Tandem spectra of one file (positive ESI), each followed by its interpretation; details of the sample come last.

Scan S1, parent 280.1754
73.065:100[C4H9O+]
-> The ion is C12H26NO6+. (p = 0.99). tR 0.6 min.

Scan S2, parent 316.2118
81.070:12[C6H9+] 84.081:11[C5H10N+] 99.044:5[C5H7O2+] 102.091:100[C5H12NO+] 115.039:8[C5H7O3+] 123.117:21[C9H15+] 128.107:4[C7H14NO+] 159.065:8[C7H11O4+] 176.091:4[C7H14NO4+] 216.122:20[C10H18NO4+] 316.211:66[precursor]
-> C16H30NO5+; most likely C16H29NO5 as [M+H]+. No structure assigned. (p = 0.88). tR 0.6 min.
Chance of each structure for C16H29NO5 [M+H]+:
  COC(=O)CCC(=O)OCCN1C(C)(C)CC(O)CC1(C)C 0.11
  CC1(C)CC(OC(=O)CCCC(=O)O)CC(C)(C)N1CCO (in silico) 0.03
  COC(=O)CCC(=O)OC1CC(C)(C)N(CCO)C(C)(C)C1 (in silico) 0.03
  other 0.83

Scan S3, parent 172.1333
67.054:45[C5H7+] 81.070:18[C6H9+ loss of C3H9NO2] 83.085:8[C6H11+ loss of C3H7NO2] 91.054:6[C7H7+ loss of C2H11NO2] 95.085:9[C7H11+ loss of C2H7NO2] 109.101:100[C8H13+ loss of CH5NO2] 119.085:4[C9H11+ loss of 2 H2O + NH3] 155.106:6[C9H15O2+ loss of NH3] 172.132:9[precursor]
-> The ion is C9H18NO2+. (p = 1.00). tR 0.6 min.

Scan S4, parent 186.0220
77.039:22[C6H5+] 95.049:32[C6H7O+ loss of CHNO2S] 96.044:4[C5H6NO+ loss of C2H2O2S] 104.049:89[C7H6N+ loss of H2O3S] 105.044:10 168.011:61[C7H6NO2S+ loss of H2O] 186.021:100[precursor]
-> C7H8NO3S+; most likely C7H7NO3S as [M+H]+. No structure assigned. (p = 0.74). tR 0.6 min.
Chance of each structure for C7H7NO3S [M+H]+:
  C=Nc1ccccc1S(=O)(=O)O (in silico) 0.11
  2-methanimidoylbenzenesulfonic acid, N=Cc1ccccc1S(=O)(=O)O 0.03
  other 0.86

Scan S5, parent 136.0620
92.024:5[C4H2N3+ loss of CH4N2] 94.040:6[C4H4N3+ loss of CH2N2] 109.050:2[C4H5N4+ loss of HCN] 119.035:19[C5H3N4+ loss of NH3] 136.061:100[precursor]
-> Level 2: Adenine | C5H5N5 | [M+H]+ | Nc1ncnc2[nH]cnc12. (Imidazopyrimidines). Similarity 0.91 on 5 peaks. tR 1.0 min.

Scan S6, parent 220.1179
85.065:11[C5H9O+] 90.055:100[C3H8NO2+] 95.049:10[C6H7O+] 98.024:18[C4H4NO2+] 103.075:8[C5H11O2+] 116.034:17[C4H6NO3+] 124.075:25[C7H10NO+ loss of C2H8O4] 142.086:10[C7H12NO2+ loss of C2H6O3] 184.096:25[C9H14NO3+ loss of 2 H2O] 202.107:31[C9H16NO4+ loss of H2O] 220.117:25[precursor]
-> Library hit: pantothenic acid; C9H17NO5; [M+H]+; CC(C)(CO)C(O)C(=O)NCCC(=O)O. Isomers are not excluded. Belongs to Organic oxygen compounds > Organooxygen compounds. tR 1.1 min.

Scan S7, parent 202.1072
81.070:4[C6H9+] 84.081:14[C5H10N+] 85.065:13[C5H9O+] 102.091:100[C5H12NO+] 123.116:5
-> The ion is C9H16NO4+. (p = 1.00). tR 1.4 min.

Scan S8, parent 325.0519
116.016:21[C4H6NOS+] 120.011:7[C3H6NO2S+] 120.995:14[C3H5O3S+] 122.027:19[C3H8NO2S+] 146.027:6[C5H8NO2S+] 153.999:4[C3H8NO2S2+] 162.022:100[C5H8NO3S+] 164.037:22[C5H10NO3S+] 177.999:5[C5H8NO2S2+] 237.036:7[C7H13N2O3S2+ loss of C3H4O3] 279.046:8[C9H15N2O4S2+ loss of CH2O2] 283.041:8[C8H15N2O5S2+ loss of C2H2O]
-> Neutral formula C10H16N2O6S2 ([M+H]+); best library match N,N'-Diacetyl-L-cystine, SMILES CC(=O)NC(CSSCC(NC(C)=O)C(=O)O)C(=O)O. A positional isomer or stereoisomer could give the same spectrum. Compound class: Organic acids and derivatives / Carboxylic acids and derivatives. tR 1.4 min.

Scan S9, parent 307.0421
74.006:28[C2H4NS+] 76.021:9[C2H6NS+] 88.021:4[C3H6NS+] 107.993:5 116.016:35[C4H6NOS+] 118.032:13[C4H8NOS+] 120.011:5[C3H6NO2S+] 120.995:12[C3H5O3S+] 122.027:100[C3H8NO2S+] 131.993:12 146.027:31[C5H8NO2S+] 162.021:90[C5H8NO3S+] 164.037:81[C5H10NO3S+] 177.998:15[C5H8NO2S2+] 206.048:7[C7H12NO4S+] 237.036:7[C7H13N2O3S2+ loss of C3H2O2] 279.046:9[C9H15N2O4S2+ loss of CO]
-> The ion is C10H15N2O5S2+. Likely class: Carboxylic acids and derivatives. (p = 0.97). tR 1.5 min.
Chance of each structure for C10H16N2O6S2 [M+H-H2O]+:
  N,N'-Diacetyl-L-cystine, CC(=O)NC(CSSCC(NC(C)=O)C(=O)O)C(=O)O 0.30
  CC(=O)NC(CSSCC(NC(C)=O)C(=O)O)OC=O 0.04
  other 0.66

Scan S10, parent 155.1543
73.076:57[C3H9N2+ loss of C6H10] 83.085:9[C6H11+ loss of C3H8N2] 114.091:12 155.154:100[precursor]
-> The ion is C9H19N2+. Likely class: Organonitrogen compounds. (p = 0.99). tR 1.7 min.
Chance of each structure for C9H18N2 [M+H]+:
  N'-cyclohexyl-N,N-dimethylmethanimidamide, CN(C)C=NC1CCCCC1 0.14
  N'-cyclohexylpropanimidamide, CCC(N)=NC1CCCCC1 0.11
  N-cyclohexyl-N-methylethanimidamide, CC(=N)N(C)C1CCCCC1 0.03
  other 0.72

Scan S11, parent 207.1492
74.089:4 83.060:6[C4H7N2+] 97.917:4 102.973:4 116.902:4 124.086:7 133.088:16 148.086:6 148.112:100[C10H14N+ loss of C2H5NO] 165.113:16 166.097:5
-> C12H19N2O+; most likely C12H18N2O as [M+H]+. No structure assigned. (p = 0.92). tR 1.9 min.

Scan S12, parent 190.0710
84.044:100[C4H6NO+] 102.055:21[C4H8NO2+ loss of C3H4O3] 130.050:93[C5H8NO3+ loss of C2H4O2] 148.060:12[C5H10NO4+ loss of C2H2O]
-> Putatively N-acetyl-dl-glutamic acid (C7H11NO5, [M+H]+): CC(=O)NC(CCC(=O)O)C(=O)O. Compound class: Organic acids and derivatives > Carboxylic acids and derivatives. tR 2.7 min.

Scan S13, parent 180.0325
74.006:7[C2H4NS+] 86.990:9[C3H3OS+ loss of C2H7NO3] 88.022:23[C3H6NS+ loss of C2H4O4] 89.006:100[C3H5OS+ loss of C2H5NO3] 102.985:12[C3H3O2S+ loss of C2H7NO2] 105.000:5[C3H5O2S+ loss of C2H5NO2] 116.016:13[C4H6NOS+ loss of CH2O2 + H2O] 117.000:24[C4H5O2S+ loss of CH5NO2] 134.027:19[C4H8NO2S+ loss of CH2O2] 135.011:15[C4H7O3S+ loss of CH3NO] 163.006:41[C5H7O4S+ loss of NH3] 180.032:6[precursor]
-> [M+H]+, C5H9NO4S, NC(CSCC(=O)O)C(=O)O, S-carboxymethyl-l-cysteine [level 2]. Belongs to Organic acids and derivatives / Carboxylic acids and derivatives. tR 2.9 min.

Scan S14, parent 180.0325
74.006:6[C2H4NS+] 86.990:10[C3H3OS+ loss of C2H7NO3] 88.021:23[C3H6NS+ loss of C2H4O4] 89.006:100[C3H5OS+ loss of C2H5NO3] 102.985:13[C3H3O2S+ loss of C2H7NO2] 105.000:5[C3H5O2S+ loss of C2H5NO2] 116.016:15[C4H6NOS+ loss of CH2O2 + H2O] 117.000:24[C4H5O2S+ loss of CH5NO2] 134.027:21[C4H8NO2S+ loss of CH2O2] 135.011:15[C4H7O3S+ loss of CH3NO] 163.006:47[C5H7O4S+ loss of NH3] 180.032:8[precursor]
-> [M+H]+ of S-carboxymethyl-l-cysteine (C5H9NO4S); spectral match. NC(CSCC(=O)O)C(=O)O. Belongs to Carboxylic acids and derivatives. tR 3.4 min.

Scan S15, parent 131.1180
72.081:57[C4H10N+ loss of C2H5NO] 114.091:100[C6H12NO+ loss of NH3] 131.118:12[precursor]
-> C6H15N2O+; most likely C6H14N2O as [M+H]+. No structure assigned. (p = 0.98). tR 5.0 min.
Chance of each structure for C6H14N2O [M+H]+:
  N-acetylputrescine, CC(=O)NCCCCN 0.14
  other 0.86

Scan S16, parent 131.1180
72.044:11[C3H6NO+ loss of C3H9N] 72.081:95[C4H10N+ loss of C2H5NO] 85.014:4 114.091:100[C6H12NO+ loss of NH3] 131.118:9[precursor]
-> Best structure, with high confidence: N-acetylputrescine, CC(=O)NCCCCN (C6H14N2O, [M+H]+). Likely class: Carboximidic acids and derivatives. (p = 1.00). tR 5.6 min.
Chance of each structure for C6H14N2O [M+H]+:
  N-acetylputrescine, CC(=O)NCCCCN 1.00
  other 0.00

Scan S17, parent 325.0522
116.016:21[C4H6NOS+] 120.011:8[C3H6NO2S+] 120.995:15[C3H5O3S+] 122.027:19[C3H8NO2S+] 146.027:6[C5H8NO2S+] 153.999:5[C3H8NO2S2+] 162.022:100[C5H8NO3S+] 164.037:22[C5H10NO3S+] 177.999:5[C5H8NO2S2+] 237.035:5[C7H13N2O3S2+ loss of C3H4O3] 279.046:7[C9H15N2O4S2+ loss of CH2O2] 283.041:8[C8H15N2O5S2+ loss of C2H2O]
-> [M+H]+, C10H16N2O6S2, CC(=O)NC(CSSCC(NC(C)=O)C(=O)O)C(=O)O, N,N'-Diacetyl-L-cystine [level 2] Regioisomers cannot be ruled out by MS2. Class: Organic acids and derivatives / Carboxylic acids and derivatives. tR 5.9 min.

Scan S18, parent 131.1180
55.901:7 72.044:8[C3H6NO+ loss of C3H9N] 72.081:91[C4H10N+ loss of C2H5NO] 80.918:6 87.091:10[C4H11N2+ loss of C2H4O] 94.951:6 114.091:100[C6H12NO+ loss of NH3] 115.056:7 131.118:15[precursor]
-> Best structure, with high confidence: N-acetylputrescine, CC(=O)NCCCCN (C6H14N2O, [M+H]+). Likely class: Carboximidic acids and derivatives. (p = 0.98). tR 6.0 min.
Chance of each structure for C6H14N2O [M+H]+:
  N-acetylputrescine, CC(=O)NCCCCN 0.98
  other 0.02

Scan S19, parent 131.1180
62.064:7 70.065:33[C4H8N+ loss of C2H7NO] 72.081:11[C4H10N+ loss of C2H5NO] 87.092:100[C4H11N2+ loss of C2H4O] 106.906:6 114.091:8[C6H12NO+ loss of NH3] 118.034:6 131.118:6[precursor]
-> C6H15N2O+; most likely C6H14N2O as [M+H]+. No structure assigned. (p = 0.95). tR 14.6 min.

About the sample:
Acquired on: Thermo Fusion
This injection: material: metabolite standards; run type: standard; method: positive ion mode
Dataset: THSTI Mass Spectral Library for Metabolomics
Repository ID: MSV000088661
